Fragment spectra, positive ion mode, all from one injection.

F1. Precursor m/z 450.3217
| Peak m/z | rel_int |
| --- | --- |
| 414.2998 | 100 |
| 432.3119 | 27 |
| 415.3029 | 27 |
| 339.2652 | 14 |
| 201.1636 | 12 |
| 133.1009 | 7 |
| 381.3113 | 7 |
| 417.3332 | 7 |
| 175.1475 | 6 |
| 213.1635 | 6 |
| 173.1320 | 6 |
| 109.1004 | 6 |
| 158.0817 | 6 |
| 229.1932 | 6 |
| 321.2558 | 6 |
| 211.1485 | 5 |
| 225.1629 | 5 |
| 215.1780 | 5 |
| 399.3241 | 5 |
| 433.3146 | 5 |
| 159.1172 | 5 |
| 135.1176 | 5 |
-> [M+H]+ of C26H43NO5. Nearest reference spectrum Glycoursodeoxycholic acid, CC(CCC(=O)NCC(=O)O)C1CCC2C3C(O)CC4CC(O)CCC4(C)C3CCC12C; the fit is partial, so an isomer is as likely. The isomer glycodeoxycholic acid (CC(CCC(=O)NCC(=O)O)C1CCC2C3CCC4CC(O)CCC4(C)C3CC(O)C12C) fits about as well. RT = 5.3 min.
Fragment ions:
- 432.3119 C26H42NO4+
- 414.2998 C26H40NO3+
- 321.2558 C24H33+
- 225.1629 C17H21+
- 215.1780 C16H23+
- 213.1635 C16H21+
- 211.1485 C16H19+
- 201.1636 C15H21+
- 175.1475 C13H19+
- 173.1320 C13H17+
- 158.0817 C7H12NO3+
- 135.1176 C10H15+

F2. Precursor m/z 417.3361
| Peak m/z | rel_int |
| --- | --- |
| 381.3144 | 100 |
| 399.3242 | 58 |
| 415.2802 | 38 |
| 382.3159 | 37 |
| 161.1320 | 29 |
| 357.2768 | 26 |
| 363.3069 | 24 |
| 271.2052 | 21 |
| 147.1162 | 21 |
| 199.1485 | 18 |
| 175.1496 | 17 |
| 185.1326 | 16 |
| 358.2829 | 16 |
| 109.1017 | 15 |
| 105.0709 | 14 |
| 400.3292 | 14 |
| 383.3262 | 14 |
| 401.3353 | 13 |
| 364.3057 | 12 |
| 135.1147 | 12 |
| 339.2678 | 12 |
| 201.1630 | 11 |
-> The ion is C27H45O3+. Likely class: Steroids and steroid derivatives. Estimated probability 0.99. RT = 5.6 min.
Fragment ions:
- 399.3242 C27H43O2+
- 381.3144 C27H41O+
- 363.3069 C27H39+
- 357.2768 C24H37O2+
- 339.2678 C24H35O+
- 271.2052 C19H27O+
- 201.1630 C15H21+
- 199.1485 C15H19+
- 185.1326 C14H17+
- 161.1320 C12H17+
- 147.1162 C11H15+
- 109.1017 C8H13+
- 105.0709 C8H9+
Structure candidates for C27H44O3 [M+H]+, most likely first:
- epoxy-7alpha-hydroxycholesterol, CC(CCC1OC1(C)C)C1CCC2C3C(O)C=C4CC(O)CCC4(C)C3CCC12C 0.06
- Secalciferol, C=C1CCC(O)CC1=CC=C1CCCC2(C)C1CCC2C(C)CCC(O)C(C)(C)O 0.05
- none of these 0.89

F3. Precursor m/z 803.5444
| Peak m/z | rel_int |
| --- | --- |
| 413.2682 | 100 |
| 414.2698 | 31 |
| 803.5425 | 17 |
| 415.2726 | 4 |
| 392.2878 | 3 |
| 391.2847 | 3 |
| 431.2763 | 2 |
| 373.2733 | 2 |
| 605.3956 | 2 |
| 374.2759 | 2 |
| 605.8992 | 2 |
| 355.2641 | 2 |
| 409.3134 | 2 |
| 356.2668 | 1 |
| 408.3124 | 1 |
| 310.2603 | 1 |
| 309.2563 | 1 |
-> The ion is C48H76NaO8+. Estimated probability 1.00. RT = 5.6 min

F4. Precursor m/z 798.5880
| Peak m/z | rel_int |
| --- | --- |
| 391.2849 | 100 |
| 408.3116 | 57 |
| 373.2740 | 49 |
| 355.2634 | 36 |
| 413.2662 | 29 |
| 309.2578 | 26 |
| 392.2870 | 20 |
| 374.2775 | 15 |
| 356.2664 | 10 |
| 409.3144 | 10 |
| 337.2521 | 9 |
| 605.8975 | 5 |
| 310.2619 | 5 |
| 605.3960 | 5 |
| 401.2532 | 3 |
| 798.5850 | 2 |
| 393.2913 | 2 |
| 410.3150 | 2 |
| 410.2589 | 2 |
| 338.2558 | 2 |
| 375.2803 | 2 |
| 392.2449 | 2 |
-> The ion is C48H80NO8+. This ion alone may not settle the call. Estimated probability 0.96. RT = 5.6 min.
Fragment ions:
- 798.5850 C48H80NO8+ (precursor)
- 413.2662 C26H37O4+
- 408.3116 C24H42NO4+
- 391.2849 C24H39O4+
- 373.2740 C24H37O3+
- 355.2634 C24H35O2+
- 337.2521 C24H33O+
- 309.2578 C23H33+

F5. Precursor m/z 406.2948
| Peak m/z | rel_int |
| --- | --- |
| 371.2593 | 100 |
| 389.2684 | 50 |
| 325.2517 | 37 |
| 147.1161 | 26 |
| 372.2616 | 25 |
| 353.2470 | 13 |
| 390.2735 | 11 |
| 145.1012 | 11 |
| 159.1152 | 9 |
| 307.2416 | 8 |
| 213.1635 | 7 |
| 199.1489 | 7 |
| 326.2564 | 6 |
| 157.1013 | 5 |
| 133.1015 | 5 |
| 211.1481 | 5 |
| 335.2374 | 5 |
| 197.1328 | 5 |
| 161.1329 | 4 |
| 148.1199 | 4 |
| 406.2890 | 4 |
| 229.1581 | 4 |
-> The ion is C24H40NO4+. Estimated probability 1.00. RT = 5.7 min.
Fragment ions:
- 389.2684 C24H37O4+
- 371.2593 C24H35O3+
- 353.2470 C24H33O2+
- 335.2374 C24H31O+
- 325.2517 C23H33O+
- 307.2416 C23H31+
- 213.1635 C16H21+
- 211.1481 C16H19+
- 199.1489 C15H19+
- 197.1328 C15H17+
- 161.1329 C12H17+
- 157.1013 C12H13+
- 147.1161 C11H15+
- 145.1012 C11H13+
- 133.1015 C10H13+

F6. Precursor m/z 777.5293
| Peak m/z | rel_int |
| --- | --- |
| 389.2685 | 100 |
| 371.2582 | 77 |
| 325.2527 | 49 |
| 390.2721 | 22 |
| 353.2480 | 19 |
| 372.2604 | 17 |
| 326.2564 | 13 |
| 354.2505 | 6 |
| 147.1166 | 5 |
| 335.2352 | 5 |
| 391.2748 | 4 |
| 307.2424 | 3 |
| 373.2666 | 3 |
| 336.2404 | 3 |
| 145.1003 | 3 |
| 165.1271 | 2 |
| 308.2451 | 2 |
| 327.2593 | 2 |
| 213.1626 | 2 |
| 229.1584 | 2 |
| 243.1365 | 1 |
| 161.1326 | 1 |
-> The ion is C48H73O8+. Likely class: Steroids and steroid derivatives. Estimated probability 1.00. RT = 5.7 min.
Fragment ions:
- 389.2685 C24H37O4+
- 371.2582 C24H35O3+
- 353.2480 C24H33O2+
- 335.2352 C24H31O+
- 325.2527 C23H33O+
- 147.1166 C11H15+

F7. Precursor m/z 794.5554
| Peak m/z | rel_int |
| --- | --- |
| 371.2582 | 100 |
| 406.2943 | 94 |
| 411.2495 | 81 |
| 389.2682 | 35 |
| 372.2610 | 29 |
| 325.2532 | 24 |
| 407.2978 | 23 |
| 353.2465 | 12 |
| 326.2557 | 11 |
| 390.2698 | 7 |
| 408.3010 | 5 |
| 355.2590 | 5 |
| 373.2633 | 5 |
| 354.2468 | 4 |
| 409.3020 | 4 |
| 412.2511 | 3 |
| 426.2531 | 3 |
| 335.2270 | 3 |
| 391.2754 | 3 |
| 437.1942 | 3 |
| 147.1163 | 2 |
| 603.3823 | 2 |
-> C48H76NO8+; most likely C24H36O4 as [2M+NH4]+. No structure assigned. This ion alone may not settle the call. Estimated probability 0.92. RT = 5.8 min.
Fragment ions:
- 406.2943 C24H40NO4+
- 389.2682 C24H37O4+
- 371.2582 C24H35O3+
- 354.2468 C16H36NO7+
- 353.2465 C24H33O2+
- 325.2532 C23H33O+

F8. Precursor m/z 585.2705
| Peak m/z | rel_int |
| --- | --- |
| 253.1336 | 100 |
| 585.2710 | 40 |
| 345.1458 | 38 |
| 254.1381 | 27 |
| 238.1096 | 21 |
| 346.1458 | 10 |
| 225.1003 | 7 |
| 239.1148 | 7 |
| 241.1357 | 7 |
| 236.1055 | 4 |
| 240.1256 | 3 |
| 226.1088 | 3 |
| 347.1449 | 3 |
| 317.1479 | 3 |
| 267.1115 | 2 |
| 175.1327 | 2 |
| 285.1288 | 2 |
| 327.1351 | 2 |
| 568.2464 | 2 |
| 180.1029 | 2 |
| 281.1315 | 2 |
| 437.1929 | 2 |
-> C33H37N4O6+; most likely C33H36N4O6 as [M+H]+. No structure assigned. Estimated probability 0.96. RT = 5.8 min.
Fragment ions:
- 585.2710 C33H37N4O6+ (precursor)
- 345.1458 C18H21N2O5+
- 253.1336 C16H17N2O+
- 238.1096 C15H14N2O+•
Structure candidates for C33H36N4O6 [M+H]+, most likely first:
- C=CC1=C(C)C(=Cc2[nH]c(Cc3[nH]c(C=C4NC(=O)C(C)=C4CCC(=O)O)c(CCC(=O)O)c3C)c(C)c2C=C)NC1=O 0.07
- C=CC1=C(C)C(=O)NC1=Cc1[nH]c(Cc2[nH]c(C=C3NC(=O)C(C)=C3CCC(=O)O)c(CCC(=O)O)c2C)c(C)c1C=C 0.06
- C=CC1=C(C)C(=O)NC1=Cc1[nH]c(Cc2[nH]c(C=C3NC(=O)C(C)=C3CCC(=O)O)c(CCC(=O)O)c2C)c(C=C)c1C 0.05
- none of these 0.82

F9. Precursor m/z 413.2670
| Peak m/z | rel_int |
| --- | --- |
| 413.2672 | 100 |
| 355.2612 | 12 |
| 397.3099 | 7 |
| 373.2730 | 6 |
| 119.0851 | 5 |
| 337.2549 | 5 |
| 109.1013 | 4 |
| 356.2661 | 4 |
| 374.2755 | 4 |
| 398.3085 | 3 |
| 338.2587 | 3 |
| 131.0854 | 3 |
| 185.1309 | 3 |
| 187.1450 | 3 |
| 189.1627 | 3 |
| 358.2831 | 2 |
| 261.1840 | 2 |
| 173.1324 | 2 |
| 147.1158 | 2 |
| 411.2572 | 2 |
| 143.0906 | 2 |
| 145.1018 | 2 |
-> C24H38NaO4+; most likely C24H38O4 as [M+Na]+. No structure assigned. Likely class: Steroids and steroid derivatives. Estimated probability 1.00. RT = 6.1 min.
Fragment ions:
- 413.2672 C24H38NaO4+ (precursor)
- 337.2549 C24H33O+
- 173.1324 C13H17+
- 147.1158 C11H15+
- 145.1018 C11H13+
- 131.0854 C10H11+
- 119.0851 C9H11+
- 109.1013 C8H13+
Structure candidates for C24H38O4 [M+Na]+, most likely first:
- Apocholic acid, CC(CCC(=O)O)C1CCC2=C3CCC4CC(O)CCC4(C)C3CC(O)C21C 0.43
- 3a,7k-chenodeoxy-cholic-acid, CC(CCC(=O)O)C1CCC2C3C(=O)CC4CC(O)CCC4(C)C3CCC12C 0.19
- CC(CCC(=O)O)C1CCC2C3CC(=O)C4CC(O)CCC4(C)C3CCC12C 0.08
- 3beta-Hydroxy-11-oxo-5beta-cholan-24-oic Acid, CC(CCC(=O)O)C1CCC2C3CCC4CC(O)CCC4(C)C3C(=O)CC12C 0.07
- none of these 0.23

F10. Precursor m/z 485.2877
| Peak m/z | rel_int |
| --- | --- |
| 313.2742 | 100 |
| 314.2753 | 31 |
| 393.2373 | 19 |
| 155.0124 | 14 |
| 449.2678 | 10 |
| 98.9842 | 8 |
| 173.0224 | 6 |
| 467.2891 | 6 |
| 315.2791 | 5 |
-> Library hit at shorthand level: LPG 16:0 | C22H45O9P | [M+H]+. The spectrum gives chain length, not branching or attachment site. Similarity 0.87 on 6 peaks. RT = 7.0 min.
Fragment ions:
- 449.2678 C22H42O7P+
- 313.2742 C19H37O3+

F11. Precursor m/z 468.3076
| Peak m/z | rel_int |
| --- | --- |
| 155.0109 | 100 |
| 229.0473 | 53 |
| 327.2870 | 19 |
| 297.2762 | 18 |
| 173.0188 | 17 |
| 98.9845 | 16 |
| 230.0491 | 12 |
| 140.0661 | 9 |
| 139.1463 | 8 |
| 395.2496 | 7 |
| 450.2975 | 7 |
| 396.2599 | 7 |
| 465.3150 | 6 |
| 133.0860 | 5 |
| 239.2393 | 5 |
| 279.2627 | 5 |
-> The ion is C22H47NO7P+. Estimated probability 0.94. RT = 7.4 min.
Fragment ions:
- 450.2975 C22H45NO6P+
- 327.2870 C20H39O3+
- 229.0473 C6H14O7P+
- 155.0109 C3H8O5P+
- 133.0860 C6H13O3+
- 98.9845 H4O4P+

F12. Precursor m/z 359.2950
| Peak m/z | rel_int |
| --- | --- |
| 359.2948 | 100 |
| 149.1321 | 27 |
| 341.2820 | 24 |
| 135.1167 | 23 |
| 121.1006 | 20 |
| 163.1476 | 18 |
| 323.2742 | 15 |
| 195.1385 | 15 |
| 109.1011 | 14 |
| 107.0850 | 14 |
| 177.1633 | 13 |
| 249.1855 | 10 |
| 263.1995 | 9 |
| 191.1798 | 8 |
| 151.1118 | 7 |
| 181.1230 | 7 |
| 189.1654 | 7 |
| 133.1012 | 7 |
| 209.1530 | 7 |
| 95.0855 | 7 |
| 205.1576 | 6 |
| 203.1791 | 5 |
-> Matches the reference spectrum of Lithocholic acid. Formula C24H40O3, ion [M+H-H2O]+, structure CC(CCC(=O)O)C1CCC2C3CCC4CC(O)CCC4(C)C3CCC12C. RT = 7.5 min.
Fragment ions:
- 359.2948 C24H39O2+ (precursor)
- 341.2820 C24H37O+
- 323.2742 C24H35+
- 263.1995 C17H27O2+
- 249.1855 C16H25O2+
- 209.1530 C13H21O2+
- 205.1576 C14H21O+
- 203.1791 C15H23+
- 195.1385 C12H19O2+
- 181.1230 C11H17O2+
- 177.1633 C13H21+
- 163.1476 C12H19+
- 151.1118 C10H15O+
- 149.1321 C11H17+
- 135.1167 C10H15+
- 133.1012 C10H13+
- 121.1006 C9H13+
- 109.1011 C8H13+
- 107.0850 C8H11+
- 95.0855 C7H11+

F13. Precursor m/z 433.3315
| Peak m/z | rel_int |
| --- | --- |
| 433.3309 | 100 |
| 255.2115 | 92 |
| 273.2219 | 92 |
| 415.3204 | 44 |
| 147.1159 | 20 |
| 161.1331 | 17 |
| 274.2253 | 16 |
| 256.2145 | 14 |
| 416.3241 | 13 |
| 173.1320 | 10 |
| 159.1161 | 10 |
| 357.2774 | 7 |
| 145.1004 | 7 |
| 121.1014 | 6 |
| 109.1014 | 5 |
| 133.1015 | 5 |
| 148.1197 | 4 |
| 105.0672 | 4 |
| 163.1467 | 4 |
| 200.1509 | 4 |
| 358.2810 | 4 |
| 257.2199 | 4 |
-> The ion is C27H45O4+. Estimated probability 1.00. RT = 7.6 min.
Fragment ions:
- 433.3309 C27H45O4+ (precursor)
- 415.3204 C27H43O3+
- 357.2774 C24H37O2+
- 273.2219 C19H29O+
- 255.2115 C19H27+
- 173.1320 C13H17+
- 161.1331 C12H17+
- 159.1161 C12H15+
- 147.1159 C11H15+
- 145.1004 C11H13+
- 133.1015 C10H13+
- 121.1014 C9H13+
- 109.1014 C8H13+

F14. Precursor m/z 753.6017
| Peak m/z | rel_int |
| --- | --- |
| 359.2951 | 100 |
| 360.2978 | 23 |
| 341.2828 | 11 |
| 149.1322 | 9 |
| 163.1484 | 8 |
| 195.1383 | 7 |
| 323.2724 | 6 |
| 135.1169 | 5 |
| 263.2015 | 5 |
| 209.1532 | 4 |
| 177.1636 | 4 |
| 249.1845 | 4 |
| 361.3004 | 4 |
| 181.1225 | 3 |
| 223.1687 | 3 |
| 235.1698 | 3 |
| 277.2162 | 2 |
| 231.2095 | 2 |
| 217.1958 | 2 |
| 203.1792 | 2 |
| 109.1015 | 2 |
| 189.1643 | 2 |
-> The ion is C48H81O6+. Estimated probability 1.00. RT = 7.7 min.
Fragment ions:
- 359.2951 C24H39O2+
- 341.2828 C24H37O+
- 323.2724 C24H35+
- 263.2015 C17H27O2+
- 249.1845 C16H25O2+
- 209.1532 C13H21O2+
- 195.1383 C12H19O2+
- 177.1636 C13H21+
- 163.1484 C12H19+
- 149.1322 C11H17+
- 135.1169 C10H15+

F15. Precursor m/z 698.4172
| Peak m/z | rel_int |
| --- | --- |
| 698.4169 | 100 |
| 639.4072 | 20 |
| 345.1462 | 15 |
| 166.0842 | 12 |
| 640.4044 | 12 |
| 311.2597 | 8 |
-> No annotation. RT = 7.9 min

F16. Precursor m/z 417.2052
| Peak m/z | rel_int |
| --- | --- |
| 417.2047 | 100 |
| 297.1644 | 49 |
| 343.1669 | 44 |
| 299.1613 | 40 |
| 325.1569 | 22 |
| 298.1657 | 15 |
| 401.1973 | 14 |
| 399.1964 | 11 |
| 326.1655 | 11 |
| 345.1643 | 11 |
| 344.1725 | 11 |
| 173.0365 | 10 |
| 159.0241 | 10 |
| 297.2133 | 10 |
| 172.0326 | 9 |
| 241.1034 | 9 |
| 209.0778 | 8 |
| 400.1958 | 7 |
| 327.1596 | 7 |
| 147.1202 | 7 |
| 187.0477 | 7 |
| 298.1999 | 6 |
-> Unassigned. RT = 8.6 min

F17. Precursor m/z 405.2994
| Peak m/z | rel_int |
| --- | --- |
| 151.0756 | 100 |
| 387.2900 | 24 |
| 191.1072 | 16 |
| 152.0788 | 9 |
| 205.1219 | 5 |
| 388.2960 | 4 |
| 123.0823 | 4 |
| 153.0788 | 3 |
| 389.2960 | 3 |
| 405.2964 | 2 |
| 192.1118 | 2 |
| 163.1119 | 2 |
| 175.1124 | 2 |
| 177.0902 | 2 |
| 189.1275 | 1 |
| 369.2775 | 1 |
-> The ion is C25H41O4+. Estimated probability 1.00. RT = 8.8 min.
Fragment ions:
- 405.2964 C25H41O4+ (precursor)
- 387.2900 C25H39O3+
- 205.1219 C13H17O2+
- 191.1072 C12H15O2+
- 151.0756 C9H11O2+

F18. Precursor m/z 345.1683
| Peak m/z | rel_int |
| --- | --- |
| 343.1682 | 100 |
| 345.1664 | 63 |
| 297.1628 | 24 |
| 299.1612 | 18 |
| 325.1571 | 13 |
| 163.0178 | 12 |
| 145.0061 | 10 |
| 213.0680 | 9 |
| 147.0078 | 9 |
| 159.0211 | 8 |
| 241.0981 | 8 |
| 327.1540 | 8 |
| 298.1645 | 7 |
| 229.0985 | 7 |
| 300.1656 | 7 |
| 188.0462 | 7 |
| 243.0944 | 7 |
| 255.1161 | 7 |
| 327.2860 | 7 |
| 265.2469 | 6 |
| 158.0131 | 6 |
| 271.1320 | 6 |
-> No annotation. RT = 9.5 min

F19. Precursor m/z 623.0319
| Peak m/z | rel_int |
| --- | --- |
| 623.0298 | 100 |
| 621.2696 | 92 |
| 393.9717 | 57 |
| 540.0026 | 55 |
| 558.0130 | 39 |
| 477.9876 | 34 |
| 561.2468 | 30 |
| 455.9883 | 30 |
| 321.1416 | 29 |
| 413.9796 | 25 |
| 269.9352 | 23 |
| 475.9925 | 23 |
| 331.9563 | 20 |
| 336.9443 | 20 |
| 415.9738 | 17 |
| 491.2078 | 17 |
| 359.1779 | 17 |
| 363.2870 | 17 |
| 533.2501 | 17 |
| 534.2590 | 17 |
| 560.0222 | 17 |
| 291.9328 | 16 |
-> Unassigned. RT = 10.0 min

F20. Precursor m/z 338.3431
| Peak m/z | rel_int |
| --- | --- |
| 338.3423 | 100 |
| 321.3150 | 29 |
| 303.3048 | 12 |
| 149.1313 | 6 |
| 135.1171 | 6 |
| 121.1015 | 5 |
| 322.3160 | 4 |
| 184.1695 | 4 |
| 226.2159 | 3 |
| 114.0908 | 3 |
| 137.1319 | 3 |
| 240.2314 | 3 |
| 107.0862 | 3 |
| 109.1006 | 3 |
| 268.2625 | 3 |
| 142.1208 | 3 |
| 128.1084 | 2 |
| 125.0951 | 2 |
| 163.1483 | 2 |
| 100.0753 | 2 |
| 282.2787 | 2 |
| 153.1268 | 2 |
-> [M+H]+ of FA 22:1 amide, C22H43NO. Estimated probability 0.95. RT = 11.2 min.
Fragment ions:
- 338.3423 C22H44NO+ (precursor)
- 321.3150 C22H41O+
- 303.3048 C22H39+
- 282.2787 C18H36NO+
- 268.2625 C17H34NO+
- 240.2314 C15H30NO+
- 226.2159 C14H28NO+
- 184.1695 C11H22NO+
- 163.1483 C12H19+
- 153.1268 C10H17O+
- 149.1313 C11H17+
- 137.1319 C10H17+
- 135.1171 C10H15+
- 125.0951 C8H13O+
- 121.1015 C9H13+
- 114.0908 C6H12NO+
- 109.1006 C8H13+
- 107.0862 C8H11+
- 100.0753 C5H10NO+

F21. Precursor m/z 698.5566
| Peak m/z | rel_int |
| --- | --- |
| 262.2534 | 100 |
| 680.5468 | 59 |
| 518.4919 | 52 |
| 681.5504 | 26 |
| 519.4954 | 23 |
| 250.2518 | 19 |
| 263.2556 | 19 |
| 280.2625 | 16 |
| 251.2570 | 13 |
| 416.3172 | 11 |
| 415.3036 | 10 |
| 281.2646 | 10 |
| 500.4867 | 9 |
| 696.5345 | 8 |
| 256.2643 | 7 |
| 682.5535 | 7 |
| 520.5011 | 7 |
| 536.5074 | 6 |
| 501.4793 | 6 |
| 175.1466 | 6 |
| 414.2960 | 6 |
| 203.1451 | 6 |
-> C40H76NO8+; most likely C40H75NO8 as [M+H]+. No structure assigned. Likely class: Sphingolipids. Estimated probability 0.96. RT = 11.7 min.
Fragment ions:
- 680.5468 C40H74NO7+
- 536.5074 C34H66NO3+
- 518.4919 C34H64NO2+
- 415.3036 C23H43O6+
- 280.2625 C18H34NO+
- 262.2534 C18H32N+
- 256.2643 C16H34NO+
- 250.2518 C17H32N+

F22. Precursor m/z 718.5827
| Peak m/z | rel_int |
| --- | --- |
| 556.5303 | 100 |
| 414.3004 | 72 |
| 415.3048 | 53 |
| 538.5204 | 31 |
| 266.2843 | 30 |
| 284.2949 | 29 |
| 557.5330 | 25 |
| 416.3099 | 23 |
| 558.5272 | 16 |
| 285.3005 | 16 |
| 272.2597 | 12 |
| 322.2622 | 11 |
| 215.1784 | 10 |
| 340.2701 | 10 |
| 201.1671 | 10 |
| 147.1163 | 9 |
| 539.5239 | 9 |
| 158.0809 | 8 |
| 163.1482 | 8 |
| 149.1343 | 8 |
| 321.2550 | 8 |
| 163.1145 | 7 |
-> C40H80NO9+; most likely C40H79NO9 as [M+H]+. No structure assigned. Likely class: Sphingolipids. Estimated probability 0.95. RT = 12.2 min.
Fragment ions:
- 558.5272 C37H68NO2+
- 556.5303 C34H70NO4+
- 538.5204 C34H68NO3+
- 415.3048 C23H43O6+
- 284.2949 C18H38NO+
- 272.2597 C16H34NO2+
- 266.2843 C18H36N+
- 215.1784 C16H23+
- 163.1482 C12H19+
- 158.0809 C7H12NO3+
- 147.1163 C11H15+

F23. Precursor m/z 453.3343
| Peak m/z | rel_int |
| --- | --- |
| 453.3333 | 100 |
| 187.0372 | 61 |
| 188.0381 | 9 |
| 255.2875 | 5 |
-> The ion is C28H46NaO3+. This ion alone may not settle the call. Estimated probability 0.95. RT = 12.4 min.
Fragment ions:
- 453.3333 C28H46NaO3+ (precursor)
- 187.0372 C9H8NaO3+

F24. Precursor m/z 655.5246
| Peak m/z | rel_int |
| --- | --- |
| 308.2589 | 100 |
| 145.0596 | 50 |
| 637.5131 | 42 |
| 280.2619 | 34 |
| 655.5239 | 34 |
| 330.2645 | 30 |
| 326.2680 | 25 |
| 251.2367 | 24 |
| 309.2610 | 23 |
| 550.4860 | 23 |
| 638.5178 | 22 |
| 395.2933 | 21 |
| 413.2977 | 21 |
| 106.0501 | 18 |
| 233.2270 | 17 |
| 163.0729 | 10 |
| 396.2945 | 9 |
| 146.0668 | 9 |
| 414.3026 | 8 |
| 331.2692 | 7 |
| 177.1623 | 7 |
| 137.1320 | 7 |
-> C37H71N2O7+; most likely C37H70N2O7 as [M+H]+. No structure assigned. Likely class: Carboxylic acids and derivatives. Estimated probability 0.97. RT = 12.7 min.
Fragment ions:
- 655.5239 C37H71N2O7+ (precursor)
- 638.5178 C37H70N2O6+•
- 637.5131 C37H69N2O6+
- 550.4860 C34H64NO4+
- 395.2933 C22H39N2O4+
- 330.2645 C18H36NO4+
- 326.2680 C19H36NO3+
- 308.2589 C19H34NO2+
- 280.2619 C18H34NO+
- 251.2367 C17H31O+
- 233.2270 C17H29+
- 145.0596 C5H9N2O3+
- 137.1320 C10H17+
- 106.0501 C3H8NO3+
Structure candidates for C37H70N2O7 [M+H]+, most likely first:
- CC(C)CCCCCCCCCCCC(=O)OC(CCCCCCCCCCCC(C)C)CC(=O)NCC(=O)NC(CO)C(=O)O 0.49
- NAGlySer 15:0/17:0, CCCCCCCCCCCCCCC(=O)OC(CCCCCCCC)CCCCCCCC(=O)NCC(=O)NC(CO)C(=O)O 0.05
- none of these 0.46

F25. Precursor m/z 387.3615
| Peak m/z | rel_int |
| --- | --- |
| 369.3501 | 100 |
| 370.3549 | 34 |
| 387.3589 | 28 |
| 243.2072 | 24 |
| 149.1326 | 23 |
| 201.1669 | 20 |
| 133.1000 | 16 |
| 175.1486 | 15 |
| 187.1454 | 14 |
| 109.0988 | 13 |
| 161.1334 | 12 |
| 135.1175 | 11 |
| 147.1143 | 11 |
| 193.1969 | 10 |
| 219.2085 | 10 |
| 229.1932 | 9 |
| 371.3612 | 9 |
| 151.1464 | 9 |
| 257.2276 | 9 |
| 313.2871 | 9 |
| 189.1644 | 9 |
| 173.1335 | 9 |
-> The ion is C27H47O+. Estimated probability 1.00. RT = 13.0 min.
Fragment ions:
- 387.3589 C27H47O+ (precursor)
- 369.3501 C27H45+
- 313.2871 C23H37+
- 257.2276 C19H29+
- 189.1644 C14H21+
- 175.1486 C13H19+
- 173.1335 C13H17+
- 161.1334 C12H17+
- 149.1326 C11H17+
- 135.1175 C10H15+
- 133.1000 C10H13+
Structure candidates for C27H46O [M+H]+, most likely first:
- zymostenol, CC(C)CCCC(C)C1CCC2C3=C(CCC21C)C1(C)CCC(O)CC1CC3 0.11
- Doristerol, CC(C)CCCC(C)C1CCC2=C3CCC4CC(O)CCC4(C)C3CCC21C 0.09
- CC(C)CCCC(C)C1CCC2C3CC(O)C45CC4CCC5(C)C3CCC12C 0.08
- CC(C)CCCC(C)C1CCC2C(=CC=C3CC(O)CCC3C)CCCC21C 0.07
- CC(C)CCCC(C)C1CCC2C3=C(CCC21C)C1(C)C(O)CCCC1CC3 0.03
- none of these 0.62

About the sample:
Organism: Homo sapiens
Acquired on: maXis
Study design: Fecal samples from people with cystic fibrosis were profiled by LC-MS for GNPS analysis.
Material: feces
Clinical group: cystic fibrosis
Data set: CF Fecal study
Accession: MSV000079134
